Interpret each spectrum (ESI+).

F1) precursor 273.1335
+++ (40-100%): 153.0911 [C9H13O2+] 121.0648 [C8H9O+] 181.0860 [C10H13O3+ loss of C3H8O3] 167.0704 [C9H11O3+] 93.0699 [C7H9+]
++ (10-40%): 213.1120 [C11H17O4+ loss of C2H4O2] 196.1414 256.1627 241.1069 [C12H17O5+ loss of CH4O]
+ (0-10%): 149.0598 [C9H9O2+] 139.0754 [C8H11O2+] 153.0554 [C8H9O3+] 209.0807 [C11H13O4+ loss of C2H8O2] 125.0598 [C7H9O2+] 91.0543 [C7H7+] 195.1379 [C12H19O2+ loss of CH2O4] 125.0961 185.0811
Best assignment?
Likely formula C13H20O6 ([M+H]+, ion C13H21O6+). Estimated probability 0.91. Observed at 8.6 min.

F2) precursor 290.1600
+++ (40-100%): 153.0911 [C9H13O2+] 213.1123 [C11H17O4+ loss of C2H7NO2] 121.0648 [C8H9O+] 167.0704 241.1072 [C12H17O5+ loss of CH7NO]
++ (10-40%): 181.0860 [C10H13O3+] 93.0699 [C7H9+]
+ (0-10%): 149.0598 [C9H9O2+] 209.0811 [C11H13O4+ loss of C2H11NO2] 139.0754 [C8H11O2+] 153.0558 125.0598 185.0808 273.1319 91.0542 199.0966 242.2478 227.0911
What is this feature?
Ion formula C13H24NO6+; adduct and structure open. Estimated probability 1.00. Observed at 8.6 min.

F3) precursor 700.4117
+++ (40-100%): 99.0442 [C5H7O2+]
++ (10-40%): 89.0599 [C4H9O2+] 133.0861 [C6H13O3+]
+ (0-10%): 99.0806 [C6H11O+] 81.0702 143.0704 87.0443 143.1069 357.1920 187.1328 177.1125 231.1224 479.2874
Annotation?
Likely formula C32H58O15 ([M+NH4]+, ion C32H62NO15+). Estimated probability 0.99. Observed at 8.6 min.

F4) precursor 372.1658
+++ (40-100%): 203.0704 [C12H11O3+] 217.0499 323.1134 [C16H19O7+ loss of CH7NO] 235.0968 [C13H15O4+] 249.0761 231.0655 263.0918 [C14H15O5+] 235.0605
++ (10-40%): 295.1183 [C15H19O6+ loss of C2H7NO2] 177.0912 [C11H13O2+] 189.0548 [C11H9O3+] 159.0807 [C11H11O+] 281.1024 [C14H17O6+ loss of C3H9NO2] 221.0811 [C12H13O4+] 163.0755 [C10H11O2+] 145.0649 [C10H9O+] 139.0392 [C7H7O3+]
+ (0-10%): 323.1491
Identity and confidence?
Likely formula C17H22O8 ([M+NH4]+, ion C17H26NO8+). Estimated probability 0.98. Observed at 8.7 min.

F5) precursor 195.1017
+++ (40-100%): 135.0806 [C9H11O+ loss of C2H4O2] 107.0857 [C8H11+ loss of C3H4O3]
++ (10-40%): 163.0755 [C10H11O2+ loss of CH4O]
+ (0-10%): 195.1016 [precursor] 121.1013 135.1166 177.0910 [C11H13O2+ loss of H2O] 93.0700 [C7H9+] 79.0545 [C6H7+] 137.0963 117.0700 [C9H9+ loss of C2H6O3] 153.0911 [C9H13O2+ loss of C2H2O] 121.0649 [C8H9O+ loss of C3H6O2] 89.0598 136.0882 91.0543 [C7H7+] 105.0702 [C8H9+ loss of C3H6O3] 149.0962 [C10H13O+ loss of CH2O2]
Annotation?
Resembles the [M+H-H2O]+ spectrum of Vanylglycol (COc1cc(C(O)CO)ccc1O, m/z 167.0703); the precursor differs by +C2H4. 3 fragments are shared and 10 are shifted. Ion formula C11H15O3+. The formula is firmer than the structure. Observed at 8.7 min.

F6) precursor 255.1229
+++ (40-100%): 135.0805 [C9H11O+] 163.0755 [C10H11O2+ loss of C3H8O3] 107.0856 [C8H11+]
++ (10-40%): 195.1017 [C11H15O3+ loss of C2H4O2] 167.1067 [C10H15O2+ loss of C3H4O3]
+ (0-10%): 177.0910 [C11H13O2+ loss of C2H6O3] 227.1278 [C12H19O4+ loss of CO] 117.0699 [C9H9+] 79.0544 91.0541 151.1118 139.1117 145.0650 105.0700 181.0860 109.0649
Which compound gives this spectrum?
Ion formula C13H19O5+; adduct and structure open. Estimated probability 1.00. Observed at 8.8 min.

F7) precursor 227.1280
+++ (40-100%): 135.0805 [C9H11O+ loss of C3H8O3] 107.0856 [C8H11+] 163.0755 [C10H11O2+ loss of C2H8O2]
++ (10-40%): 167.1068 [C10H15O2+ loss of C2H4O2] 100.1122 195.1017 [C11H15O3+ loss of CH4O]
+ (0-10%): 117.0700 [C9H9+] 177.0912 [C11H13O2+ loss of CH6O2] 209.1653 177.1638 79.0545 95.0856 91.0542 121.1013 81.0701 105.0700 145.0650 109.1013
What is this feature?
Likely formula C12H18O4 ([M+H]+, ion C12H19O4+). Estimated probability 0.90. Observed at 8.8 min.

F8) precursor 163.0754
+++ (40-100%): 135.0806 [C9H11O+ loss of CO] 107.0857 [C8H11+ loss of C2O2]
++ (10-40%): 163.0755 [precursor] 79.0545 [C6H7+ loss of C4H4O2] 91.0544 [C7H7+ loss of C3H4O2]
+ (0-10%): 105.0701 [C8H9+ loss of C2H2O2] 93.0701 [C7H9+ loss of C3H2O2] 117.0700 [C9H9+ loss of CH2O2] 109.0649 [C7H9O+ loss of C3H2O] 105.0337 [C7H5O+ loss of C3H6O] 145.1013 121.1014 115.0544 89.0599 95.0492 121.0648 107.0494 135.1155
Best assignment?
Ion formula C10H11O2+; adduct and structure open. Estimated probability 1.00. Observed at 8.8 min.

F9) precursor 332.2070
+++ (40-100%): 219.1747 [C15H23O+]
++ (10-40%): 283.1547 [C15H23O5+ loss of CH7NO] 223.1328 [C13H19O3+] 314.2841 255.1219 205.1228 [C13H17O2+] 195.1383 [C12H19O2+] 265.1437 [C15H21O4+ loss of CH9NO2] 107.0857 [C8H11+] 163.0754 [C10H11O2+] 255.1595 [C14H23O4+ loss of C2H7NO2] 111.0442 [C6H7O2+] 135.0806 [C9H11O+] 195.1019 121.1012 [C9H13+] 123.1169 [C9H15+] 177.1276 [C12H17O+] 95.0858 [C7H11+]
Best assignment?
Likely formula C16H26O6 ([M+NH4]+, ion C16H30NO6+). Estimated probability 0.97. Observed at 8.8 min.

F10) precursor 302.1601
+++ (40-100%): 161.0598 [C10H9O2+] 193.0860 [C11H13O3+] 133.0648 [C9H9O+] 225.1122 [C12H17O4+ loss of C2H7NO2]
++ (10-40%): 253.1071 [C13H17O5+ loss of CH7NO] 151.0755 [C9H11O2+]
+ (0-10%): 105.0699 [C8H9+] 221.0810 [C12H13O4+ loss of C2H11NO2] 179.0703 165.0910 121.1011 175.0754 285.1333 177.0910
Which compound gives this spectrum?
Likely formula C14H20O6 ([M+NH4]+, ion C14H24NO6+). Estimated probability 0.99. Observed at 8.8 min.
Ranked candidates for C14H20O6 [M+NH4]+: trimethyl (2S,3S)-bicyclo[2.2.2]octane-1,2,3-tricarboxylate, COC(=O)C1C2CCC(C(=O)OC)(CC2)C1C(=O)OC (0.13) | something else (0.87)

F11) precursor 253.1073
+++ (40-100%): 133.0649 [C9H9O+] 161.0599 [C10H9O2+ loss of C3H8O3]
++ (10-40%): 193.0861 [C11H13O3+ loss of C2H4O2] 105.0700 [C8H9+] 151.0755 [C9H11O2+] 235.1695 175.1483
+ (0-10%): 217.1590 121.0649 [C8H9O+] 225.1123 [C12H17O4+ loss of CO] 121.1013 [C9H13+] 95.0856 [C7H11+] 179.0705 [C10H11O3+ loss of C3H6O2] 119.0856 [C9H11+] 133.1010 [C10H13+] 165.0911 [C10H13O2+ loss of C3H4O3] 107.0856 221.0812
Which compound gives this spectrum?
Ion formula C13H17O5+; adduct and structure open. Estimated probability 1.00. Observed at 8.8 min.

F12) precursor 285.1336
+++ (40-100%): 133.0648 [C9H9O+] 161.0598 193.0860 [C11H13O3+ loss of C3H8O3]
++ (10-40%): 225.1121 [C12H17O4+ loss of C2H4O2] 151.0755 [C9H11O2+] 105.0700 [C8H9+]
+ (0-10%): 179.0704 [C10H11O3+] 253.1071 [C13H17O5+ loss of CH4O] 165.0911 [C10H13O2+] 221.0810 [C12H13O4+ loss of C2H8O2] 121.1012 176.1072 254.1386 175.0755 208.1331 79.0544 236.1282 147.0441
What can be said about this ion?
Likely formula C14H20O6 ([M+H]+, ion C14H21O6+). Estimated probability 0.91. Observed at 8.8 min.

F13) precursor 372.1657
+++ (40-100%): 203.0704 [C12H11O3+] 217.0499
++ (10-40%): 235.0606 189.0548 [C11H9O3+] 263.0916 [C14H15O5+] 159.0806 [C11H11O+] 235.0970 [C13H15O4+] 295.1182 [C15H19O6+ loss of C2H7NO2] 249.0760 177.0912 [C11H13O2+] 231.0655 245.0811 [C14H13O4+] 221.0811 [C12H13O4+] 323.1135 [C16H19O7+ loss of CH7NO] 309.0974 [C15H17O7+ loss of C2H9NO] 145.0649 [C10H9O+] 163.0756 [C10H11O2+] 217.0835
Best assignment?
Likely formula C17H22O8 ([M+NH4]+, ion C17H26NO8+). Estimated probability 0.98. Observed at 8.9 min.

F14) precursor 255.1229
+++ (40-100%): 135.0805 [C9H11O+] 163.0754 [C10H11O2+ loss of C3H8O3] 107.0856 [C8H11+]
++ (10-40%): 195.1017 [C11H15O3+ loss of C2H4O2] 167.1067 [C10H15O2+ loss of C3H4O3]
+ (0-10%): 177.0911 [C11H13O2+ loss of C2H6O3] 117.0699 [C9H9+] 227.1277 [C12H19O4+ loss of CO] 121.0649 93.0699 137.0962 79.0544 123.0805 223.0970 91.0541 149.0598 121.1012 181.0860
What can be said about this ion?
Ion formula C13H19O5+; adduct and structure open. Estimated probability 1.00. Observed at 8.9 min.

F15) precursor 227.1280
+++ (40-100%): 135.0805 [C9H11O+ loss of C3H8O3] 107.0856 [C8H11+] 163.0755 [C10H11O2+ loss of C2H8O2]
++ (10-40%): 100.1121 167.1068 [C10H15O2+ loss of C2H4O2] 195.1017 [C11H15O3+ loss of CH4O]
+ (0-10%): 209.1653 117.0699 [C9H9+] 177.0911 [C11H13O2+ loss of CH6O2] 177.1638 167.0704 [C9H11O3+ loss of C3H8O] 95.0856 [C7H11+] 79.0545 [C6H7+] 139.0755 121.1012 81.0701 91.0542 93.0700
What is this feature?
Likely formula C12H18O4 ([M+H]+, ion C12H19O4+). Estimated probability 0.90. Observed at 8.9 min.

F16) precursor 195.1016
+++ (40-100%): 135.0805 [C9H11O+ loss of C2H4O2]
++ (10-40%): 107.0856 [C8H11+ loss of C3H4O3] 163.0755 [C10H11O2+ loss of CH4O] 121.0649 [C8H9O+ loss of C3H6O2]
+ (0-10%): 117.0700 [C9H9+ loss of C2H6O3] 195.1014 [precursor] 93.0700 [C7H9+] 177.0910 [C11H13O2+ loss of H2O] 79.0545 [C6H7+] 91.0543 [C7H7+] 149.0599 [C9H9O2+ loss of C2H6O] 121.1013 81.0701 [C6H9+] 151.1119 85.0650 135.1155 105.0699 [C8H9+ loss of C3H6O3] 159.1174
Best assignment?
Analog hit: Vanylglycol | COc1cc(C(O)CO)ccc1O | [M+H-H2O]+ | delta +28.0313 | +C2H4. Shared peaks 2, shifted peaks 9. Ion formula C11H15O3+. Treat the relationship as a lead only. Co-elutes with F14, which gives this ion as a fragment: possibly formed in the source. Observed at 9.0 min.

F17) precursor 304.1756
+++ (40-100%): 163.0753 [C10H11O2+] 135.0804 [C9H11O+] 195.1015 [C11H15O3+] 255.1227 [C13H19O5+ loss of CH7NO] 227.1277 [C12H19O4+ loss of C2H7NO2]
++ (10-40%): 107.0855 [C8H11+] 223.0965 [C12H15O4+ loss of C2H11NO2]
+ (0-10%): 167.1066 [C10H15O2+] 149.0597 151.1117 177.0910 181.0858 121.0648
Identity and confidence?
Ion formula C14H26NO6+; adduct and structure open. Estimated probability 1.00. Observed at 9.0 min.

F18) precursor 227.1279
+++ (40-100%): 135.0805 [C9H11O+ loss of C3H8O3] 107.0856 [C8H11+] 163.0755 [C10H11O2+ loss of C2H8O2] 100.1121
++ (10-40%): 195.1017 [C11H15O3+ loss of CH4O] 209.1652
+ (0-10%): 139.1118 [C9H15O+ loss of C3H4O3] 167.1068 [C10H15O2+ loss of C2H4O2] 121.0648 [C8H9O+] 177.1639 95.0856 [C7H11+] 149.0599 [C9H9O2+ loss of C3H10O2] 121.1013 181.0862 79.0544 93.0700 81.0701 109.1012
What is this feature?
Likely formula C12H18O4 ([M+H]+, ion C12H19O4+). Estimated probability 0.90. Observed at 9.0 min.

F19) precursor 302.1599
+++ (40-100%): 193.0861 [C11H13O3+] 253.1073 [C13H17O5+ loss of CH7NO] 161.0599 [C10H9O2+] 133.0649 [C9H9O+] 221.0811 [C12H13O4+ loss of C2H11NO2] 165.0911 [C10H13O2+]
++ (10-40%): 225.1123 [C12H17O4+ loss of C2H7NO2] 179.0704 105.0700 [C8H9+] 211.0967 [C11H15O4+ loss of C3H9NO2] 285.1335 [C14H21O6+ loss of NH3] 165.0548 [C9H9O3+]
+ (0-10%): 189.0547 [C11H9O3+] 197.0810 [C10H13O4+] 177.0911 [C11H13O2+] 93.0700 [C7H9+] 137.0598 [C8H9O2+] 151.0756 [C9H11O2+]
Best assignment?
Likely formula C14H20O6 ([M+NH4]+, ion C14H24NO6+). Estimated probability 0.98. Observed at 9.1 min.
Ranked candidates for C14H20O6 [M+NH4]+: trimethyl (2S,3S)-bicyclo[2.2.2]octane-1,2,3-tricarboxylate, COC(=O)C1C2CCC(C(=O)OC)(CC2)C1C(=O)OC (0.13) | something else (0.87)

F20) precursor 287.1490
+++ (40-100%): 149.0598 [C9H9O2+] 121.0648 [C8H9O+]
++ (10-40%): 181.0859 [C10H13O3+] 227.1277 [C12H19O4+ loss of C2H4O2] 195.1016 [C11H15O3+ loss of C3H8O3] 93.0699 [C7H9+] 153.0910 [C9H13O2+] 167.1067 [C10H15O2+] 163.0754 135.0804 [C9H11O+]
+ (0-10%): 107.0855 [C8H11+] 213.1122 [C11H17O4+ loss of C3H6O2] 105.0699 [C8H9+] 139.0753 [C8H11O2+] 199.0964 [C10H15O4+ loss of C4H8O2] 255.1226 [C13H19O5+ loss of CH4O] 167.0704 [C9H11O3+] 91.0542
Annotation?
Likely formula C14H22O6 ([M+H]+, ion C14H23O6+). Estimated probability 0.96. Observed at 9.1 min.

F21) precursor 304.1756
+++ (40-100%): 149.0598 [C9H9O2+] 121.0647 [C8H9O+] 195.1015 [C11H15O3+]
++ (10-40%): 227.1278 [C12H19O4+ loss of C2H7NO2] 255.1227 [C13H19O5+ loss of CH7NO] 181.0859 213.1121 [C11H17O4+ loss of C3H9NO2] 241.1070 [C12H17O5+ loss of C2H9NO]
+ (0-10%): 93.0699 [C7H9+] 163.0753 [C10H11O2+] 153.0909 [C9H13O2+] 135.0804 167.0703 223.0966 209.0808 107.0855 167.1067 287.1487
Annotation?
Likely formula C14H22O6 ([M+NH4]+, ion C14H26NO6+). Estimated probability 1.00. Observed at 9.2 min.

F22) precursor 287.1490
+++ (40-100%): 149.0598 [C9H9O2+] 93.0699 [C7H9+] 121.0648 [C8H9O+] 181.0859 [C10H13O3+] 195.1015 [C11H15O3+ loss of C3H8O3]
++ (10-40%): 153.0910 [C9H13O2+] 107.0855 [C8H11+] 227.1275 [C12H19O4+ loss of C2H4O2] 213.1120 [C11H17O4+ loss of C3H6O2] 167.1067 [C10H15O2+] 135.0804 [C9H11O+] 241.1069 [C12H17O5+ loss of C2H6O] 163.0753 255.1226 [C13H19O5+ loss of CH4O]
+ (0-10%): 199.0964 [C10H15O4+ loss of C4H8O2] 91.0542 [C7H7+] 167.0703 [C9H11O3+] 209.0808 [C11H13O4+ loss of C3H10O2]
Identity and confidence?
Likely formula C14H22O6 ([M+H]+, ion C14H23O6+). Estimated probability 0.96. Observed at 9.2 min.

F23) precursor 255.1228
+++ (40-100%): 107.0856 [C8H11+] 149.0599 [C9H9O2+] 121.0648 [C8H9O+] 93.0700 [C7H9+]
++ (10-40%): 195.1017 [C11H15O3+ loss of C2H4O2] 167.1068 [C10H15O2+ loss of C3H4O3] 135.0805 [C9H11O+] 181.0860 [C10H13O3+ loss of C3H6O2] 163.0755 [C10H11O2+ loss of C3H8O3] 153.0911 [C9H13O2+]
+ (0-10%): 227.1277 [C12H19O4+ loss of CO] 139.0754 [C8H11O2+] 91.0543 [C7H7+] 167.0705 [C9H11O3+ loss of C4H8O2] 137.0962 [C9H13O+] 223.0967 [C12H15O4+ loss of CH4O] 195.1382 79.0545 [C6H7+]
Best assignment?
Ion formula C13H19O5+; adduct and structure open. Estimated probability 1.00. Observed at 9.2 min.

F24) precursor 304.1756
+++ (40-100%): 209.0807 [C11H13O4+ loss of C3H13NO2] 223.0964 [C12H15O4+ loss of C2H11NO2] 167.0702 [C9H11O3+] 121.0647 [C8H9O+] 153.0545 [C8H9O3+]
++ (10-40%): 255.1226 [C13H19O5+ loss of CH7NO] 181.0858 139.0388 [C7H7O3+] 149.0597 [C9H9O2+] 195.1015 [C11H15O3+] 241.1069 [C12H17O5+ loss of C2H9NO] 93.0698 [C7H9+]
+ (0-10%): 227.1276 [C12H19O4+ loss of C2H7NO2] 153.0899 213.1120 163.0754 135.0803 125.0596
Identity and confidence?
Likely formula C14H22O6 ([M+NH4]+, ion C14H26NO6+). Estimated probability 1.00. Observed at 9.4 min.

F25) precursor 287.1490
+++ (40-100%): 121.0648 [C8H9O+] 153.0546 [C8H9O3+] 167.0703 [C9H11O3+] 209.0809 [C11H13O4+ loss of C3H10O2] 223.0965 [C12H15O4+ loss of C2H8O2]
++ (10-40%): 139.0389 [C7H7O3+] 181.0859 [C10H13O3+] 149.0598 [C9H9O2+] 93.0699 [C7H9+] 195.1016 [C11H15O3+ loss of C3H8O3]
+ (0-10%): 153.0902 125.0596 [C7H9O2+] 91.0542 139.0751 135.0804 255.1225 227.1278 111.0440
What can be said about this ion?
Likely formula C14H22O6 ([M+H]+, ion C14H23O6+). Estimated probability 0.96. Observed at 9.4 min.

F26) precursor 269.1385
+++ (40-100%): 149.0960 [C10H13O+] 121.1010 [C9H13+] 177.0908 [C11H13O2+ loss of C3H8O3]
++ (10-40%): 209.1170 [C12H17O3+ loss of C2H4O2]
+ (0-10%): 181.1220 [C11H17O2+ loss of C3H4O3] 191.1063 [C12H15O2+ loss of C2H6O3] 237.1119 [C13H17O4+ loss of CH4O] 241.1431 [C13H21O4+ loss of CO] 131.0854 93.0698 159.0804 105.0696 135.0803 269.1378 [precursor] 153.1270
What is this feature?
Ion formula C14H21O5+; adduct and structure open. Estimated probability 1.00. Observed at 9.4 min.

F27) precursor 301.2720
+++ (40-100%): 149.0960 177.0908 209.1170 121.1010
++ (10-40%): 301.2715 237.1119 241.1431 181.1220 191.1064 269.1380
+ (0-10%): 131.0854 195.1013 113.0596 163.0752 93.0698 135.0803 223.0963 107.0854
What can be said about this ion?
No confident match or formula. Observed at 9.4 min.

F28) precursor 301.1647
+++ (40-100%): 149.0959 [C10H13O+] 177.0908 209.1170 [C12H17O3+ loss of C3H8O3] 121.1010 [C9H13+]
++ (10-40%): 237.1118 [C13H17O4+ loss of C2H8O2] 241.1431 [C13H21O4+ loss of C2H4O2] 181.1220 [C11H17O2+] 191.1063 [C12H15O2+]
+ (0-10%): 269.1380 [C14H21O5+ loss of CH4O] 131.0853 195.1013 93.0698 135.0802 113.0596 163.0752 107.0854 159.0804 223.0963
What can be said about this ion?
Likely formula C15H24O6 ([M+H]+, ion C15H25O6+). Estimated probability 0.97. Observed at 9.4 min.

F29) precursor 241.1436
+++ (40-100%): 149.0963 [C10H13O+ loss of C3H8O3] 121.1013 [C9H13+]
++ (10-40%): 209.1174 [C12H17O3+ loss of CH4O] 177.0912 [C11H13O2+ loss of C2H8O2] 181.1224 [C11H17O2+ loss of C2H4O2]
+ (0-10%): 191.1068 [C12H15O2+ loss of CH6O2] 93.0700 [C7H9+] 191.1794 153.0547 95.0856 109.1012 121.0652 131.0856 135.1169 107.0856 105.0699 81.0700 153.1274
What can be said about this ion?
Ion formula C13H21O4+; adduct and structure open. Estimated probability 1.00. Observed at 9.4 min.

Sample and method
Source given for the study: environmental samples
MS platform: Q Exactive
Study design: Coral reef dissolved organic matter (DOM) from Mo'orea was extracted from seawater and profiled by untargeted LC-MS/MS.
Setting: coral reef, Mo'orea
Material: seawater DOM (PPL extract)
Method: Q Exactive LC-MS/MS, PPL extract
Title: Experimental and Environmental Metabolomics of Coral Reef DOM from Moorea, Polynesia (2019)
